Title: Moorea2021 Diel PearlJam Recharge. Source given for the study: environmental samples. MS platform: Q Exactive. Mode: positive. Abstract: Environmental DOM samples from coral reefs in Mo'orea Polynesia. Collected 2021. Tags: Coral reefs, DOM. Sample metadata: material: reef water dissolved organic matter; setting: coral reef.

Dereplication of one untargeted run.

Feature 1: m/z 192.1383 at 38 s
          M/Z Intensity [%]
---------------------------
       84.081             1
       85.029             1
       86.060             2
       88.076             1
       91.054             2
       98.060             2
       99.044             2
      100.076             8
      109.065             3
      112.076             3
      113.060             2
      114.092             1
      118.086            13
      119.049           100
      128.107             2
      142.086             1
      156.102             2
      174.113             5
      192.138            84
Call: Composition C12H18NO+; not identified further. (p = 1.00).
Peaks:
192.138 precursor
119.049 C8H7O+ (C4H11N lost)
100.076 C5H10NO+ (C7H8 lost)

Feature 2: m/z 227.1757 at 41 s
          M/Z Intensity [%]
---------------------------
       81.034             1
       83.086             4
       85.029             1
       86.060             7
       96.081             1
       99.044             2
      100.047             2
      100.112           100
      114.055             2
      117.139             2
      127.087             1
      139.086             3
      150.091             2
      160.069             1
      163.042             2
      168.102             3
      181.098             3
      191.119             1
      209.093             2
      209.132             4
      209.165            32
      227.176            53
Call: Composition C12H23N2O2+; not identified further. (p = 1.00).
Peaks:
227.176 precursor
209.165 C12H21N2O+ (H2O lost)
100.112 C6H14N+
86.060 C4H8NO+
83.086 C6H11+

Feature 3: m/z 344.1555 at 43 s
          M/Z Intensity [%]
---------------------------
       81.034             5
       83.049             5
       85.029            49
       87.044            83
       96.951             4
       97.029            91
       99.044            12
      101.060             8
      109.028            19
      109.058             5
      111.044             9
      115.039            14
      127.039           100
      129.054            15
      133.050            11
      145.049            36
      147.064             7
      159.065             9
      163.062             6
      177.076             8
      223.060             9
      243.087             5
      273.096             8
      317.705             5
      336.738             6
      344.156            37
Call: Ion C12H26NO10+, likely [M+NH4]+ of C12H22O10; structure open. Likely class: Organooxygen compounds. (p = 0.99).
Peaks:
344.156 precursor
243.087 C11H15O6+
177.076 C7H13O5+
159.065 C7H11O4+
145.049 C6H9O4+
133.050 C5H9O4+
129.054 C6H9O3+
127.039 C6H7O3+
115.039 C5H7O3+
111.044 C6H7O2+
109.028 C6H5O2+
101.060 C5H9O2+
99.044 C5H7O2+
97.029 C5H5O2+
87.044 C4H7O2+
85.029 C4H5O2+
83.049 C5H7O+
81.034 C5H5O+
